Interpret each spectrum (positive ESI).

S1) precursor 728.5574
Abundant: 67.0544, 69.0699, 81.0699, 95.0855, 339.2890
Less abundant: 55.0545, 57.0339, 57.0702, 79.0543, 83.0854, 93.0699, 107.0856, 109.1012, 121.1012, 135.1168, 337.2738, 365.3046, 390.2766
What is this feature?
C41H79NO7P+; most likely C41H78NO7P as [M+H]+. No structure assigned. Confidence 0.85. Elutes at 226 s.
Peaks:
55.0545 C4H7+
57.0339 C3H5O+
57.0702 C4H9+
67.0544 C5H7+
69.0699 C5H9+
79.0543 C6H7+
81.0699 C6H9+
83.0854 C6H11+
93.0699 C7H9+
95.0855 C7H11+
107.0856 C8H11+
109.1012 C8H13+
121.1012 C9H13+
135.1168 C10H15+
337.2738 C21H37O3+
339.2890 C21H39O3+
365.3046 C23H41O3+
390.2766 C20H41NO4P+

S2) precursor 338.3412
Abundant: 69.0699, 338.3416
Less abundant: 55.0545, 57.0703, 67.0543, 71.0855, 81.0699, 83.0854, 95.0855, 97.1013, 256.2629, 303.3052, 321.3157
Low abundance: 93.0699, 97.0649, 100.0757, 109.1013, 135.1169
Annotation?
Lipid FA 22:1 amide (C22H43NO, [M+H]+), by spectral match. Double-bond position and branching are not determined. Elutes at 227 s.
Peaks:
55.0545 C4H7+
57.0703 C4H9+
69.0699 C5H9+
71.0855 C5H11+
81.0699 C6H9+
83.0854 C6H11+
93.0699 C7H9+
95.0855 C7H11+
97.1013 C7H13+
100.0757 C5H10NO+
109.1013 C8H13+
135.1169 C10H15+
256.2629 C16H34NO+ (loss of C6H10)
303.3052 C22H39+ (loss of H2O + NH3)
321.3157 C22H41O+ (loss of NH3)
338.3416 precursor

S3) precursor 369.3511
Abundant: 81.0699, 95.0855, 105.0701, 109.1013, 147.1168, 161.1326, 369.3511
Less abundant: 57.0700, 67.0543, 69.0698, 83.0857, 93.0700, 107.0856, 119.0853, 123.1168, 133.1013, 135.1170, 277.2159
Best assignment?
Composition C27H45+; not identified further. Class: Steroids and steroid derivatives. Confidence 1.00. Elutes at 222 s.
Peaks:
57.0700 C4H9+
67.0543 C5H7+
69.0698 C5H9+
81.0699 C6H9+
83.0857 C6H11+
93.0700 C7H9+
95.0855 C7H11+
105.0701 C8H9+
107.0856 C8H11+
109.1013 C8H13+
119.0853 C9H11+
123.1168 C9H15+
133.1013 C10H13+
135.1170 C10H15+
147.1168 C11H15+
161.1326 C12H17+
369.3511 precursor

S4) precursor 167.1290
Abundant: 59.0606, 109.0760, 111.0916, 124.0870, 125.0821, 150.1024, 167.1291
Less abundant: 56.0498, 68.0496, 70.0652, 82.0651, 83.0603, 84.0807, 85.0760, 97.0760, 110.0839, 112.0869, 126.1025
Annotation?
Composition C8H15N4+; not identified further. Confidence 1.00. Elutes at 226 s.
Peaks:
56.0498 C3H6N+
59.0606 C2H7N2+
68.0496 C4H6N+ (loss of C4H9N3)
70.0652 C4H8N+ (loss of C4H7N3)
82.0651 C5H8N+ (loss of C3H7N3)
83.0603 C4H7N2+ (loss of C4H8N2)
84.0807 C5H10N+ (loss of C3H5N3)
85.0760 C4H9N2+ (loss of C4H6N2)
97.0760 C5H9N2+ (loss of C3H6N2)
109.0760 C6H9N2+ (loss of C2H6N2)
111.0916 C6H11N2+ (loss of C2H4N2)
112.0869 C5H10N3+ (loss of C3H5N)
124.0870 C6H10N3+ (loss of C2H5N)
125.0821 C5H9N4+ (loss of C3H6)
126.1025 C6H12N3+ (loss of C2H3N)
150.1024 C8H12N3+ (loss of NH3)
167.1291 precursor

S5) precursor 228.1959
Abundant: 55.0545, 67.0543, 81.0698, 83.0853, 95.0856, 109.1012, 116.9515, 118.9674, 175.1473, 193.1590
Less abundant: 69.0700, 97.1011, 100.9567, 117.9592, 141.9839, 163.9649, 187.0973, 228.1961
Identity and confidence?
Composition C13H26NO2+; not identified further. Confidence 0.99. Elutes at 227 s.
Peaks:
55.0545 C4H7+
67.0543 C5H7+
69.0700 C5H9+
81.0698 C6H9+
83.0853 C6H11+
95.0856 C7H11+
97.1011 C7H13+
109.1012 C8H13+
175.1473 C13H19+ (loss of 2 H2O + NH3)
193.1590 C13H21O+ (loss of H2O + NH3)
228.1961 precursor

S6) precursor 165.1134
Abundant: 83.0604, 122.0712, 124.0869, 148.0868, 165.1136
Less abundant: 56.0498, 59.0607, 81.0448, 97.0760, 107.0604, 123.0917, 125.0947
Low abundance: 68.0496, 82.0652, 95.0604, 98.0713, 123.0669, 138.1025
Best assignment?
Composition C8H13N4+; not identified further. Confidence 1.00. Elutes at 227 s.
Peaks:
56.0498 C3H6N+
59.0607 C2H7N2+
68.0496 C4H6N+ (loss of C4H7N3)
81.0448 C4H5N2+ (loss of C4H8N2)
82.0652 C5H8N+ (loss of C3H5N3)
83.0604 C4H7N2+ (loss of C4H6N2)
95.0604 C5H7N2+ (loss of C3H6N2)
97.0760 C5H9N2+ (loss of C3H4N2)
98.0713 C4H8N3+ (loss of C4H5N)
107.0604 C6H7N2+ (loss of C2H6N2)
122.0712 C6H8N3+ (loss of C2H5N)
123.0669 C5H7N4+ (loss of C3H6)
123.0917 C7H11N2+ (loss of CH2N2)
124.0869 C6H10N3+ (loss of C2H3N)
138.1025 C7H12N3+ (loss of HCN)
148.0868 C8H10N3+ (loss of NH3)
165.1136 precursor

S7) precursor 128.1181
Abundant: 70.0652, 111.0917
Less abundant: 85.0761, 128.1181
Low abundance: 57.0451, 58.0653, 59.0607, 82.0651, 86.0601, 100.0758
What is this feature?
C6H14N3+; most likely C6H13N3 as [M+H]+. No structure assigned. Confidence 0.91. Elutes at 226 s.
Peaks:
57.0451 C2H5N2+ (loss of C4H9N)
59.0607 C2H7N2+ (loss of C4H7N)
70.0652 C4H8N+ (loss of C2H6N2)
82.0651 C5H8N+ (loss of CH6N2)
85.0761 C4H9N2+ (loss of C2H5N)
111.0917 C6H11N2+ (loss of NH3)
128.1181 precursor
Ranked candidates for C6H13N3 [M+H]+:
23% 2-(2-methyl-4,5-dihydroimidazol-1-yl)ethanamine, CC1=NCCN1CCN
6% (2-methyl-1,4,5,6-tetrahydropyrimidin-6-yl)methanamine, CC1=NCCC(CN)N1
4% 2,6-dimethyl-1,4,5,6-tetrahydropyrimidin-4-amine, CC1=NC(N)CC(C)N1
67% something else

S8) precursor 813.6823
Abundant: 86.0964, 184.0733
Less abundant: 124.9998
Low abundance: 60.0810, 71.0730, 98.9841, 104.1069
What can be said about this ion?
sphingomyelin; SM 42:2;O2; C47H93N2O6P; [M+H]+. Elutes at 227 s.
Peaks:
60.0810 C3H10N+
86.0964 C5H12N+
98.9841 H4O4P+
124.9998 C2H6O4P+
184.0733 C5H15NO4P+

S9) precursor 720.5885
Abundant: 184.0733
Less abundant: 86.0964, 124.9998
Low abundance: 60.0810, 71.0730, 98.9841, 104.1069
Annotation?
[M+H]+ of PC O-32:0, C40H82NO7P (rule-based lipid annotation). Only the total of carbons and double bonds is known. Elutes at 222 s.
Peaks:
60.0810 C3H10N+
86.0964 C5H12N+
124.9998 C2H6O4P+
184.0733 C5H15NO4P+

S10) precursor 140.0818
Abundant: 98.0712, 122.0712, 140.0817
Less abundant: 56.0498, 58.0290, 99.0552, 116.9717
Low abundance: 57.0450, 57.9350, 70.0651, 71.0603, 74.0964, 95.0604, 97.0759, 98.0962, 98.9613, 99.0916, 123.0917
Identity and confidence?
C6H10N3O+; most likely C6H9N3O as [M+H]+. No structure assigned. Confidence 0.85. Elutes at 225 s.
Peaks:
56.0498 C3H6N+ (loss of C3H4N2O)
57.0450 C2H5N2+ (loss of C4H5NO)
58.0290 C2H4NO+ (loss of C4H6N2)
70.0651 C4H8N+ (loss of C2H2N2O)
71.0603 C3H7N2+ (loss of C3H3NO)
95.0604 C5H7N2+ (loss of CH3NO)
97.0759 C5H9N2+ (loss of HNCO)
98.0712 C4H8N3+ (loss of C2H2O)
99.0552 C4H7N2O+ (loss of C2H3N)
122.0712 C6H8N3+ (loss of H2O)
140.0817 precursor

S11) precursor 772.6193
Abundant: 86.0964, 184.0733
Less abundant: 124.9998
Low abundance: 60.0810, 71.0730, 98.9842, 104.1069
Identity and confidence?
ether phosphatidylcholine; PC O-36:2; C44H86NO7P; [M+H]+. Elutes at 226 s.
Peaks:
60.0810 C3H10N+
86.0964 C5H12N+
124.9998 C2H6O4P+
184.0733 C5H15NO4P+

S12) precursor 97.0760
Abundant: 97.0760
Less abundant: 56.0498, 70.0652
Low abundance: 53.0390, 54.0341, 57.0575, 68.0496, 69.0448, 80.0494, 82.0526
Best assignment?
Composition C5H9N2+; not identified further. Confidence 1.00. Elutes at 225 s.
Peaks:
54.0341 C3H4N+ (loss of C2H5N)
56.0498 C3H6N+ (loss of C2H3N)
68.0496 C4H6N+ (loss of CH3N)
69.0448 C3H5N2+ (loss of C2H4)
70.0652 C4H8N+ (loss of HCN)
80.0494 C5H6N+ (loss of NH3)
97.0760 precursor

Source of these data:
Acquired on: Q Exactive
Sample metadata: method: Q Exactive, positive mode, ddMS2; run type: blank
Data set: Mice GIMap Oesophagus Positive
Accession: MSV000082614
